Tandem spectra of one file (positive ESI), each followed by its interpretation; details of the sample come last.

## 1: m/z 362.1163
above 30% of base peak | 362.1167 [C17H20N3O4S+ precursor]
10-30% | 149.0714 [C8H9N2O+], 150.0912 [C9H12NO+], 168.1017 [C9H14NO2+ (C8H6N2O2S lost)], 298.1571 [C17H20N3O2+ (O2S lost)]
below 10% | 99.0472, 120.0801 [C8H10N+], 134.0458 [C4H8NO4+], 136.0753 [C8H10NO+], 138.0930, 151.0989, 152.1049, 161.0690, 166.0876 [C9H12NO2+ (C8H8N2O2S lost)], 167.0262, 169.1042, 179.0350, 195.0209, 196.0270, 214.0521, 266.1264, 268.1088, 269.1157, 283.1348, 299.1578
ID: C17H19N3O4S, [M+H]+: Omeprazole sulfone or an isomer (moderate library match). COc1ccc2[nH]c(S(=O)(=O)Cc3ncc(C)c(OC)c3C)nc2c1. Observed at 182 s.

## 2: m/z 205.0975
above 30% of base peak | 188.0712 [C11H10NO2+ (NH3 lost)]
10-30% | 146.0593 [C9H8NO+ (C2H5NO lost)], 205.0951 [C11H13N2O2+ precursor]
below 10% | 118.0663 [C8H8N+ (C3H5NO2 lost)], 132.0804 [C9H10N+ (C2H3NO2 lost)], 144.0817 [C10H10N+ (CH3NO2 lost)], 147.0645, 159.0921 [C10H11N2+ (CH2O2 lost)], 163.0066, 170.0640, 187.7812, 189.0755
ID: [M+H]+ of Tryptophan (C11H12N2O2); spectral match. OC(=O)C(N)Cc1c[nH]c2ccccc12 The isomer O=C(O)CNCc1c[nH]c2ccccc12 fits about as well. Class: Indoles and derivatives. Observed at 78 s.

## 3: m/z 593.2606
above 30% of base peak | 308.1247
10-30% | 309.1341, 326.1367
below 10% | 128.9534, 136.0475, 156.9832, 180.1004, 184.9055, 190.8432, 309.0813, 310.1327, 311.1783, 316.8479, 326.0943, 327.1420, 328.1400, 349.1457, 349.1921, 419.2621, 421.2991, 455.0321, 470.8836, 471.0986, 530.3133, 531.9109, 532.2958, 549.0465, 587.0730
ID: Ion formula C34H38N2NaO6+; adduct and structure open. Observed at 235 s.

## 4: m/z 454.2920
above 30% of base peak | 313.2712 [C19H37O3+ (C2H8NO4P lost)], 454.2943
10-30% | 196.8934, 282.2859, 301.8964, 314.2791, 317.2098 [C20H29O3+ (CH16NO4P lost)], 330.2141, 369.1280, 393.2496, 395.2262, 409.1866, 412.2046, 419.1782, 436.2808 [C21H43NO6P+ (H2O lost)], 437.2831, 439.2715
below 10% | 95.0866 [C7H11+], 214.9930, 221.1337 [C17H17+], 258.2485, 340.8620, 369.1648, 371.6512, 387.1467, 400.9586, 414.1531, 452.2886
ID: Level 3: LPE 16:0 | C21H44NO7P | [M+H]+. Observed at 260 s.

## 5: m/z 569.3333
above 30% of base peak | 357.2803 [C24H37O2+]
10-30% | 189.1654 [C14H21+], 201.1651 [C15H21+], 339.2699 [C24H35O+], 358.2785, 395.1160, 425.2179 [C22H33O8+ (C8H16O2 lost)], 435.2192 [C20H35O10+ (C10H14 lost)], 447.1215, 473.2017, 476.2317
below 10% | 95.0135 [C5H3O2+], 193.1217 [C12H17O2+], 217.1904, 221.1492, 243.2065, 260.9485, 261.1807, 299.1354 [C11H23O9+], 307.1185 [C16H19O6+], 321.2588, 359.2863, 391.2454 [C23H35O5+ (C7H14O5 lost)], 404.8603, 450.9750, 453.0606, 454.1329, 526.9858
ID: Ion formula C30H49O10+; adduct and structure open. Likely class: Steroids and steroid derivatives. Observed at 219 s.
Ranked candidates for C30H48O10 [M+H]+: deoxycholic acid 3-glucuronide, CC(CCC(=O)O)C1CCC2C3CCC4CC(OC5OC(C(=O)O)C(O)C(O)C5O)CCC4(C)C3CC(O)C12C 6%; chenodeoxycholoyl-24-O-(beta-glucuronate), CC(CCC(=O)OC1OC(C(=O)O)C(O)C(O)C1O)C1CCC2C3C(O)CC4CC(O)CCC4(C)C3CCC12C 5%; something else 89%

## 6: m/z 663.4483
above 30% of base peak | 495.2626 [C30H40O4P+ (C12H24 lost)], 551.3273 [C34H48O4P+ (C8H16 lost)], 552.3329, 607.3947 [C38H56O4P+ (C4H8 lost)], 663.4531 [C42H64O4P+ precursor]
10-30% | 251.0507, 383.1404 [C22H24O4P+], 439.1991 [C26H32O4P+], 496.2634, 608.4011, 609.3934
below 10% | 114.9223, 167.9197, 213.0313, 254.8299, 278.8752, 300.8054, 364.9825, 384.1406, 399.8221, 421.0538, 439.2355, 440.2021, 441.2893, 460.6968, 497.2677, 524.9834, 610.4041
ID: Formula C42H63O4P, ion [M+H]+. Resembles Tris(2,4-di-tert-butylphenyl)phosphate (CC(C)(C)c1ccc(OP(=O)(Oc2ccc(C(C)(C)C)cc2C(C)(C)C)Oc2ccc(C(C)(C)C)cc2C(C)(C)C)c(C(C)(C)C)c1) but not peak for peak; possibly an isomer. Observed at 386 s.

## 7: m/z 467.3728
above 30% of base peak | 413.3425 [C28H45O2+ (3 H2O lost)], 431.3516 [C28H47O3+ (2 H2O lost)], 449.3586 [C28H49O4+ (H2O lost)]
10-30% | 109.1027 [C8H13+], 119.0845 [C9H11+], 149.1327 [C11H17+], 209.1619, 261.2169, 273.2491, 277.2271, 279.2333 [C18H31O2+ (C10H20O3 lost)], 291.2325 [C19H31O2+ (C9H20O3 lost)], 305.2512 [C20H33O2+ (C8H18O3 lost)], 331.2618, 367.3373 [C27H43+ (CH8O5 lost)], 387.3249 [C26H43O2+ (C2H8O3 lost)], 389.3425 [C26H45O2+ (C2H6O3 lost)], 390.3459, 395.3332 [C28H43O+ (H8O4 lost)], 401.3509, 403.3614 [C27H47O2+ (CH2O2 + H2O lost)], 405.3741 [C27H49O2+ (CH2O3 lost)], 414.3380, 432.3586, 447.3446, 450.3687, 465.3369
below 10% | 434.3752
ID: Ion formula probably C28H51O5+. Observed at 307 s.

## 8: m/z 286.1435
above 30% of base peak | 201.0543 [C12H9O3+ (piece *C(=O)C=CC=Cc1ccc2c(c1)OCO2)], 286.1440 [C17H20NO3+ precursor]
10-30% | 202.0571
below 10% | 112.0767 [C6H10NO+ (piece *C(=O)N1CCCCC1)], 114.1095, 115.0532 [C9H7+ (C8H13NO3 lost)], 135.0442 [C8H7O2+ (C9H13NO lost)], 143.0512, 144.0516, 151.0977, 171.0452 [C11H7O2+ (C6H13NO lost)], 172.0526, 173.0581 [C11H9O2+ (piece *C=CC=Cc1ccc2c(c1)OCO2)], 200.8286, 201.0142, 203.0652, 257.0176
ID: Neutral formula C17H19NO3 ([M+H]+); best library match Piperine, SMILES O=C(C=CC=Cc1ccc2c(c1)OCO2)N1CCCCC1. (Alkaloids and derivatives). Observed at 235 s.

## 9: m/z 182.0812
above 30% of base peak | 136.0762 [C8H10NO+ (CH2O2 lost)], 165.0552 [C9H9O3+ (NH3 lost)], 182.0807 [C9H12NO3+ precursor]
10-30% | 119.0495 [C8H7O+ (CH5NO2 lost)], 123.0451 [C7H7O2+ (C2H5NO lost)], 147.0445 [C9H7O2+ (H2O + NH3 lost)]
below 10% | 90.9540, 95.0488, 107.0489, 112.9200, 121.0584, 124.0457, 134.0219, 136.1070, 137.0801, 141.9626, 143.0696, 148.0460, 166.0545
ID: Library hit: Tyrosine; C9H11NO3; [M+H]+; NC(Cc1ccc(O)cc1)C(=O)O. Compound class: Organic acids and derivatives / Carboxylic acids and derivatives. Observed at 24 s.

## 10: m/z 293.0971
above 30% of base peak | 160.0605 [C6H10NO4+ (piece *CCN(CC(=O)O)CC(=O)O)], 293.0981 [C10H17N2O8+ precursor]
10-30% | 132.0654 [C5H10NO3+ (C5H7NO5 lost)]
below 10% | 86.0617 [C4H8NO+], 88.0414, 114.0551 [C5H8NO2+ (C5H9NO6 lost)], 133.0674, 161.0637, 247.0921 [C9H15N2O6+ (CH2O2 lost)]
ID: Neutral formula C10H16N2O8 ([M+H]+); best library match EDTA, SMILES O=C(O)CN(CCN(CC(=O)O)CC(=O)O)CC(=O)O. Belongs to Carboxylic acids and derivatives. Observed at 17 s.

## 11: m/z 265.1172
above 30% of base peak | 130.0502 [C5H8NO3+ (C8H9NO lost)]
10-30% | 147.0748 [C5H11N2O3+ (C8H6O lost)], 265.1204 [C13H17N2O4+ precursor]
below 10% | 84.0452 [C4H6NO+ (C9H11NO3 lost)], 91.0538 [C7H7+ (C6H10N2O4 lost)], 101.0716 [C4H9N2O+ (C9H8O3 lost)], 102.0520, 129.0677 [C5H9N2O2+ (C8H8O2 lost)], 130.0205, 131.0563, 136.0723, 157.0779, 193.0864, 216.9806, 219.1133 [C12H15N2O2+ (CH2O2 lost)], 226.9416, 247.1035, 258.9599
ID: Formula C13H16N2O4, ion [M+H]+. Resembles Phenylacetylglutamine (NC(=O)CCC(NC(=O)Cc1ccccc1)C(=O)O) but not peak for peak; possibly an isomer. Belongs to Organic acids and derivatives / Carboxylic acids and derivatives. Observed at 133 s.

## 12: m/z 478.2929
above 30% of base peak | 337.2744 [C21H37O3+ (C2H8NO4P lost)], 478.2916 [C23H45NO7P+ precursor]
10-30% | 338.2770, 460.2844 [C23H43NO6P+ (H2O lost)]
below 10% | 98.9831, 124.0200, 153.1404, 155.0125, 173.1364, 189.1598, 198.0578, 216.0645, 245.2200, 263.2315, 301.1799, 302.8156, 306.2744, 321.1399, 328.0844, 338.1612, 339.2808, 376.7686, 417.2447 [C21H38O6P+ (C2H7NO lost)], 419.2776, 433.1782, 441.9770, 461.2869, 462.2947
ID: Lipid: LPE 18:2 (C23H44NO7P, [M+H]+). Observed at 253 s.

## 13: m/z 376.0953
above 30% of base peak | 149.0713 [C8H9N2O+], 181.0724, 228.0324 [C9H10NO4S+ (C8H8N2O lost)]
10-30% | 150.0742, 179.0210, 198.0755 [C9H12NO4+ (C8H6N2OS lost)], 210.0240, 229.0317 [C13H9O2S+ (C4H9N3O3 lost)]
below 10% | 106.0536, 132.9914, 149.0427, 155.0179, 184.0446, 211.0233 [C13H7OS+ (C4H11N3O4 lost)], 212.9282, 213.0999, 274.9106, 291.0636, 306.9077, 308.9679, 332.2145, 335.8997, 342.3640, 368.8904, 373.2250
ID: C17H17N3O5S, [M+H]+: O=C(O)c1cnc(CS(=O)c2nc3cc(OC)ccc3[nH]2)c(C)c1OC or an isomer (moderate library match). Observed at 156 s.

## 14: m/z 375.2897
above 30% of base peak | 357.2784 [C24H37O2+ (H2O lost)]
10-30% | 135.0006, 151.1099 [C10H15O+], 159.0129, 193.0445, 195.1424, 289.2249, 311.2687, 340.2861, 358.2901, 375.2912 [C24H39O3+ precursor]
below 10% | 119.0904, 121.1034, 133.0971, 149.1316 [C11H17+], 161.1229, 177.1569, 193.1191, 211.1469, 215.1829, 216.1749, 219.1793, 249.1811, 295.2233, 308.0508, 316.8926, 317.8967, 356.9572
ID: Ion formula C24H39O3+; adduct and structure open. Observed at 248 s.

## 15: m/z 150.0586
above 30% of base peak | 104.0530 [C4H10NS+ (CH2O2 lost)], 133.0327 [C5H9O2S+ (NH3 lost)], 150.0594 [C5H12NO2S+ precursor]
10-30% | 102.0539 [C4H8NO2+ (CH4S lost)], 105.0564, 134.0352
below 10% | 77.0052 [C2H5OS+ (C3H7NO lost)], 105.0032, 105.8821, 133.0095
ID: Best structure, with high confidence: Methionine, CSCCC(N)C(=O)O (C5H11NO2S, [M+H]+). Likely class: Carboxylic acids and derivatives. Observed at 21 s.
Ranked candidates for C5H11NO2S [M+H]+: Methionine, CSCCC(N)C(=O)O 90%; something else 10%

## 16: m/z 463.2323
above 30% of base peak | 141.0177 [C6H5O4+], 191.1080 [C12H15O2+], 205.1208 [C13H17O2+], 287.2006 [C19H27O2+ (C6H8O6 lost)], 288.2029
10-30% | 192.1129, 206.1252, 217.1213 [C14H17O2+], 229.1198 [C15H17O2+], 245.1514 [C16H21O2+], 269.1939, 367.1457, 463.2305 [C25H35O8+ precursor]
below 10% | 85.0296 [C4H5O2+], 101.0300, 113.0244 [C5H5O3+], 149.0582 [C9H9O2+], 159.0251, 165.0925 [C10H13O2+], 218.1233, 246.1582, 268.9258, 277.8387, 284.7252, 285.1893, 299.1824, 365.3265, 446.2227
ID: Ion formula C25H35O8+; adduct and structure open. Observed at 227 s.

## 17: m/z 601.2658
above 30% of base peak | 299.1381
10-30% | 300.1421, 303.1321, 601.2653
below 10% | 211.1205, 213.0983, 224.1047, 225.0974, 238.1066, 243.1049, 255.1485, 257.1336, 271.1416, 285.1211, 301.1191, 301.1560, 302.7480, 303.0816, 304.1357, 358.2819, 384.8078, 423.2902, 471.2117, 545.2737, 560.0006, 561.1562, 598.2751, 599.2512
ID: Ion formula C33H37N4O7+; adduct and structure open. Likely class: Tetrapyrroles and derivatives. Observed at 217 s.

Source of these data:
Organism or sample type: Homo sapiens
Mass spectrometer: maXis
Preparation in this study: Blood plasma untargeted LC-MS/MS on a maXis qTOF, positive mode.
Run details: time: 360 min after dosing; method: LC-MS/MS positive mode maXis; treatment: probe drugs (omeprazole, dextromethorphan, caffeine, midazolam); material: blood plasma; clinical group: before antibiotics
Project: INN - Drug Metabolism Blood
Tags: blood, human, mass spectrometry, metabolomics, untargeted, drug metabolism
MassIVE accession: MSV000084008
